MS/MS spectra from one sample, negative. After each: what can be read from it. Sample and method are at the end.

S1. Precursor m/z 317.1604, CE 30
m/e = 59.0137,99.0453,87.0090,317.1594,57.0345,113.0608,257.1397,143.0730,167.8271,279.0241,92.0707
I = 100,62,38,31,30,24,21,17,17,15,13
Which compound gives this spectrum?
Ion formula C15H25O7-; adduct and structure open. Retention 9.9 min.
Peak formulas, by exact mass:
  m/z 317.1594 C15H25O7- precursor
  m/z 257.1397 C13H21O5- loss of C2H4O2
  m/z 113.0608 C6H9O2-
  m/z 99.0453 C5H7O2-
  m/z 87.0090 C3H3O3-
  m/z 59.0137 C2H3O2-
  m/z 57.0345 C3H5O-

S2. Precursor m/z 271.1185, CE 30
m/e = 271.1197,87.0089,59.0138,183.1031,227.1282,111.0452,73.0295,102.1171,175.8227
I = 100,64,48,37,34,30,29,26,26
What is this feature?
Ion formula C13H19O6-; adduct and structure open. Retention 9.9 min.
Peak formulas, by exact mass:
  m/z 271.1197 C13H19O6- precursor
  m/z 227.1282 C12H19O4- loss of CO2
  m/z 183.1031 C10H15O3- loss of C3H4O3
  m/z 111.0452 C6H7O2-
  m/z 87.0089 C3H3O3-
  m/z 73.0295 C3H5O2-
  m/z 59.0138 C2H3O2-

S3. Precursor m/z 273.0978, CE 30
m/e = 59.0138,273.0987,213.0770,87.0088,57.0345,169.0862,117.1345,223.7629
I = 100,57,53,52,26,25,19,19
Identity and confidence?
Ion formula C12H17O7-; adduct and structure open. Retention 9.9 min.
Peak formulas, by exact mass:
  m/z 273.0987 C12H17O7- precursor
  m/z 213.0770 C10H13O5- loss of C2H4O2
  m/z 169.0862 C9H13O3-
  m/z 87.0088 C3H3O3-
  m/z 59.0138 C2H3O2-
  m/z 57.0345 C3H5O-

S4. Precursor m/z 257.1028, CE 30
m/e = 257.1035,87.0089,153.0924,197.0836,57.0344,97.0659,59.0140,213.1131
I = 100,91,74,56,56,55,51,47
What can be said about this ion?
Ion formula C12H17O6-; adduct and structure open. Retention 9.9 min.
Peak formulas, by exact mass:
  m/z 257.1035 C12H17O6- precursor
  m/z 213.1131 C11H17O4- loss of CO2
  m/z 153.0924 C9H13O2-
  m/z 97.0659 C6H9O-
  m/z 87.0089 C3H3O3-
  m/z 59.0140 C2H3O2-
  m/z 57.0344 C3H5O-

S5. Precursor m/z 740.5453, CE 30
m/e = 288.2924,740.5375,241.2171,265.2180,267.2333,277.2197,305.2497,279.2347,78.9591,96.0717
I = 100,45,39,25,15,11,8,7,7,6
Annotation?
No confident match or formula. Retention 9.9 min.

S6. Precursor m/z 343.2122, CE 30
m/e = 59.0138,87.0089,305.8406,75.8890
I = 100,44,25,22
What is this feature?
Ion formula C18H31O6-; adduct and structure open. Retention 9.9 min.
Peak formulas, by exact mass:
  m/z 87.0089 C3H3O3-
  m/z 59.0138 C2H3O2-

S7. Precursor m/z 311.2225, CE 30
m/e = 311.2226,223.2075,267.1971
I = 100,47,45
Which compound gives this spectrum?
Ion formula C18H31O4-; adduct and structure open. Retention 9.9 min.
Peak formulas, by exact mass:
  m/z 311.2226 C18H31O4- precursor
  m/z 267.1971 C16H27O3- loss of C2H4O
  m/z 223.2075 C15H27O- loss of C3H4O3

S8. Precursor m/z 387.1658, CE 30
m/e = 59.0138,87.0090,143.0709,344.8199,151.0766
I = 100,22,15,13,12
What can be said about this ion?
Ion formula C18H27O9-; adduct and structure open. Retention 9.9 min.
Peak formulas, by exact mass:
  m/z 151.0766 C9H11O2-
  m/z 143.0709 C7H11O3-
  m/z 87.0090 C3H3O3-
  m/z 59.0138 C2H3O2-

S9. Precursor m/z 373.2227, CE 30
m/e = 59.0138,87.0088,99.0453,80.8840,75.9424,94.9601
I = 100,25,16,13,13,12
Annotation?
Ion formula C19H33O7-; adduct and structure open. Retention 9.9 min.
Peak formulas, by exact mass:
  m/z 99.0453 C5H7O2-
  m/z 87.0088 C3H3O3-
  m/z 59.0138 C2H3O2-

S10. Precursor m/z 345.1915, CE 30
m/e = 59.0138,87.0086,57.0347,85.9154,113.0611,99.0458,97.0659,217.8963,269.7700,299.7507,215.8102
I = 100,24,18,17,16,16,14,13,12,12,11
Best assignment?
Ion formula C17H29O7-; adduct and structure open. Retention 9.9 min.
Peak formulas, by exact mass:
  m/z 113.0611 C6H9O2-
  m/z 99.0458 C5H7O2-
  m/z 97.0659 C6H9O-
  m/z 87.0086 C3H3O3-
  m/z 59.0138 C2H3O2-
  m/z 57.0347 C3H5O-

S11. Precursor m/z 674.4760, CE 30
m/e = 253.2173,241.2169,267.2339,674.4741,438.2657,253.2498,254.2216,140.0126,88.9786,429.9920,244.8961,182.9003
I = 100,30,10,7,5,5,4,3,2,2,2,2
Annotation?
[M-H]- of PE 15:0_16:1, C36H70NO8P (rule-based lipid annotation). Double-bond positions are not determined. Retention 9.9 min.
Peak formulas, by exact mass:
  m/z 674.4741 C36H69NO8P- precursor
  m/z 267.2339 C17H31O2-
  m/z 253.2173 C16H29O2-
  m/z 241.2169 C15H29O2-

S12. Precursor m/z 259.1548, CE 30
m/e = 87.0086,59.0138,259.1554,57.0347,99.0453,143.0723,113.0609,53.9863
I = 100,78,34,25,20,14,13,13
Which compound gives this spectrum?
Ion formula C13H23O5-; adduct and structure open. Retention 9.9 min.
Peak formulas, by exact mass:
  m/z 259.1554 C13H23O5- precursor
  m/z 143.0723 C7H11O3-
  m/z 113.0609 C6H9O2-
  m/z 99.0453 C5H7O2-
  m/z 87.0086 C3H3O3-
  m/z 59.0138 C2H3O2-
  m/z 57.0347 C3H5O-

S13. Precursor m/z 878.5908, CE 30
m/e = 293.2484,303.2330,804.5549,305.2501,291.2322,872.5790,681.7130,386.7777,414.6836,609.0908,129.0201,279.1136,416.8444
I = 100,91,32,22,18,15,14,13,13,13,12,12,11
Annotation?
Head-group and chain ions give phosphatidylcholine: PC 19:2_20:4, C47H82NO8P, [M+CH3COO]-. Retention 9.9 min.
Peak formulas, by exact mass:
  m/z 804.5549 C46H79NO8P- loss of C3H6O2
  m/z 303.2330 C20H31O2-
  m/z 293.2484 C19H33O2-
  m/z 291.2322 C19H31O2-
  m/z 129.0201 C5H5O4-

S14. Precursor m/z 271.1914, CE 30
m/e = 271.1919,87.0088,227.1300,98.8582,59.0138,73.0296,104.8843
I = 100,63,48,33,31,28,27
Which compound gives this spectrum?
Ion formula C15H27O4-; adduct and structure open. Retention 9.9 min.
Peak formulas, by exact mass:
  m/z 271.1919 C15H27O4- precursor
  m/z 87.0088 C3H3O3-
  m/z 73.0296 C3H5O2-
  m/z 59.0138 C2H3O2-

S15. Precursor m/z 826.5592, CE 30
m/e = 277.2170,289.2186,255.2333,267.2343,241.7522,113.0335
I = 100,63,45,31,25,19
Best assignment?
C45H81NO10P-; most likely C44H80NO8P as [M+HCOO]-. No structure assigned. Class: Glycerophospholipids. Retention 9.9 min.
Peak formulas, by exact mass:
  m/z 277.2170 C18H29O2-
  m/z 255.2333 C16H31O2-

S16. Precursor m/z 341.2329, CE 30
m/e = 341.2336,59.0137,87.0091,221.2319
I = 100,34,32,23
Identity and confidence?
Ion formula C19H33O5-; adduct and structure open. Retention 9.9 min.
Peak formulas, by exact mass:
  m/z 341.2336 C19H33O5- precursor
  m/z 87.0091 C3H3O3-
  m/z 59.0137 C2H3O2-

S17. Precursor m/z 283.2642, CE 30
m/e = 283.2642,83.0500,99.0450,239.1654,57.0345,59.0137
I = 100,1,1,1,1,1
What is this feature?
Ion formula C18H35O2-; adduct and structure open. Class: Fatty Acyls. May be an in-source fragment. Retention 9.9 min.
Peak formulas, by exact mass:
  m/z 283.2642 C18H35O2- precursor
  m/z 99.0450 C5H7O2-
  m/z 83.0500 C5H7O-
  m/z 59.0137 C2H3O2-
  m/z 57.0345 C3H5O-

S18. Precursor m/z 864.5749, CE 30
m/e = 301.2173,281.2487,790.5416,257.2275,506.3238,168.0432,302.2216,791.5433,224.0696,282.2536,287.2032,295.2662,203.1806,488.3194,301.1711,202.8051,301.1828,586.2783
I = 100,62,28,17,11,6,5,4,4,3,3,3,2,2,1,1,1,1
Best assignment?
Lipid: PC 18:1_20:5 (C46H80NO8P, [M+CH3COO]-). Double-bond positions are not determined. Retention 9.9 min.
Peak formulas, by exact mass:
  m/z 506.3238 C25H49NO7P-
  m/z 301.2173 C20H29O2-
  m/z 281.2487 C18H33O2-
  m/z 257.2275 C19H29-
  m/z 224.0696 C7H15NO5P-
  m/z 168.0432 C4H11NO4P-

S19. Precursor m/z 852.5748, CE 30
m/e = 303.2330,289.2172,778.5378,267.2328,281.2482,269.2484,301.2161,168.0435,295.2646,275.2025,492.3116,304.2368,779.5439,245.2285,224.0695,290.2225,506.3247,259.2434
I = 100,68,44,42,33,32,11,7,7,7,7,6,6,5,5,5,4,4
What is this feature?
phosphatidylcholine; PC 37:5; C45H80NO8P; [M+CH3COO]-. Retention 9.9 min.
Peak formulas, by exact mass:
  m/z 778.5378 C44H77NO8P- loss of C3H6O2
  m/z 506.3247 C25H49NO7P-
  m/z 303.2330 C20H31O2-
  m/z 295.2646 C19H35O2-
  m/z 289.2172 C19H29O2-
  m/z 281.2482 C18H33O2-
  m/z 275.2025 C18H27O2-
  m/z 269.2484 C17H33O2-
  m/z 267.2328 C17H31O2-
  m/z 245.2285 C18H29-
  m/z 224.0695 C7H15NO5P-
  m/z 168.0435 C4H11NO4P-

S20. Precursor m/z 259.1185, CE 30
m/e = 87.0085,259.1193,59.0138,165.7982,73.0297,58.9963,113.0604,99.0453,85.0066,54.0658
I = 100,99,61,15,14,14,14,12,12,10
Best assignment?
Ion formula C12H19O6-; adduct and structure open. Retention 9.9 min.
Peak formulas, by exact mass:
  m/z 259.1193 C12H19O6- precursor
  m/z 113.0604 C6H9O2-
  m/z 99.0453 C5H7O2-
  m/z 87.0085 C3H3O3-
  m/z 73.0297 C3H5O2-
  m/z 59.0138 C2H3O2-

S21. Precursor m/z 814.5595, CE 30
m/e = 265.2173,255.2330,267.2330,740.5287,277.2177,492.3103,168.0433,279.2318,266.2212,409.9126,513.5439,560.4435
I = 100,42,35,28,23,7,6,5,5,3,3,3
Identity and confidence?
C44H81NO10P-; most likely C42H78NO8P as [M+CH3COO]-. No structure assigned. Class: Glycerophospholipids. Retention 9.9 min.
Peak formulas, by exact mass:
  m/z 492.3103 C24H47NO7P-
  m/z 277.2177 C18H29O2-
  m/z 267.2330 C17H31O2-
  m/z 265.2173 C17H29O2-
  m/z 255.2330 C16H31O2-
  m/z 168.0433 C4H11NO4P-

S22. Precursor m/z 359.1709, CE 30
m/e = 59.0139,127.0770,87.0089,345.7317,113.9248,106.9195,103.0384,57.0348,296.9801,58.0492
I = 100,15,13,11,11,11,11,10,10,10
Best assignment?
Ion formula C17H27O8-; adduct and structure open. Retention 9.9 min.
Peak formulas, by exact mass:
  m/z 127.0770 C7H11O2-
  m/z 87.0089 C3H3O3-
  m/z 59.0139 C2H3O2-
  m/z 57.0348 C3H5O-

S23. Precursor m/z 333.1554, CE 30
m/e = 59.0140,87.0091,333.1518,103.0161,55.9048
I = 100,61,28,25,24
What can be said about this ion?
Ion formula C15H25O8-; adduct and structure open. Retention 9.9 min.
Peak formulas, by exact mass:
  m/z 333.1518 C15H25O8- precursor
  m/z 87.0091 C3H3O3-
  m/z 59.0140 C2H3O2-

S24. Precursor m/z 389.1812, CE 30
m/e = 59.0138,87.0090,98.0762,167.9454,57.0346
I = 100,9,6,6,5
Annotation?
Ion formula C18H29O9-; adduct and structure open. Retention 9.9 min.
Peak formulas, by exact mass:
  m/z 87.0090 C3H3O3-
  m/z 59.0138 C2H3O2-
  m/z 57.0346 C3H5O-

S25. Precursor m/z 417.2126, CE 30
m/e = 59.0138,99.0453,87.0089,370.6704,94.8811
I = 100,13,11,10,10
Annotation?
Ion formula C20H33O9-; adduct and structure open. Retention 9.9 min.
Peak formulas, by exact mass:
  m/z 99.0453 C5H7O2-
  m/z 87.0089 C3H3O3-
  m/z 59.0138 C2H3O2-

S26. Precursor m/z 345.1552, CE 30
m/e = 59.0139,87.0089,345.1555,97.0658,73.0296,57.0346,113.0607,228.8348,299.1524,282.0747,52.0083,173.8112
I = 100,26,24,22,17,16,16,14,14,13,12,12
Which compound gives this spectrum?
Ion formula C16H25O8-; adduct and structure open. Retention 9.9 min.
Peak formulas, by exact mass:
  m/z 345.1555 C16H25O8- precursor
  m/z 113.0607 C6H9O2-
  m/z 97.0658 C6H9O-
  m/z 87.0089 C3H3O3-
  m/z 73.0296 C3H5O2-
  m/z 59.0139 C2H3O2-
  m/z 57.0346 C3H5O-

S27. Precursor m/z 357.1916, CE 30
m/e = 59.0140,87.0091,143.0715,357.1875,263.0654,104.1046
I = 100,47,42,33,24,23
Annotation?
Ion formula C18H29O7-; adduct and structure open. Retention 9.9 min.
Peak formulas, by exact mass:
  m/z 143.0715 C7H11O3-
  m/z 87.0091 C3H3O3-
  m/z 59.0140 C2H3O2-

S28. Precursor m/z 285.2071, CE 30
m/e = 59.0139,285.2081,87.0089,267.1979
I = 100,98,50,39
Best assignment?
Ion formula C16H29O4-; adduct and structure open. Retention 9.9 min.
Peak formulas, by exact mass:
  m/z 285.2081 C16H29O4- precursor
  m/z 87.0089 C3H3O3-
  m/z 59.0139 C2H3O2-

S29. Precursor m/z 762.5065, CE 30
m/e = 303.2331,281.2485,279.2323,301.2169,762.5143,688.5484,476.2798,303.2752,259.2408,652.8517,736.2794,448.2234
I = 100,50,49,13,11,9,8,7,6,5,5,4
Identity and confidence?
C43H73NO8P-; most likely C43H74NO8P as [M-H]-. No structure assigned. Class: Glycerophospholipids. Retention 9.9 min.
Peak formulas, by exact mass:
  m/z 762.5143 C43H73NO8P- precursor
  m/z 303.2331 C20H31O2-
  m/z 301.2169 C20H29O2-
  m/z 281.2485 C18H33O2-
  m/z 279.2323 C18H31O2-

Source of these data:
Mass spectrometer: Thermo Orbitrap ID-X Tribrid
Preparation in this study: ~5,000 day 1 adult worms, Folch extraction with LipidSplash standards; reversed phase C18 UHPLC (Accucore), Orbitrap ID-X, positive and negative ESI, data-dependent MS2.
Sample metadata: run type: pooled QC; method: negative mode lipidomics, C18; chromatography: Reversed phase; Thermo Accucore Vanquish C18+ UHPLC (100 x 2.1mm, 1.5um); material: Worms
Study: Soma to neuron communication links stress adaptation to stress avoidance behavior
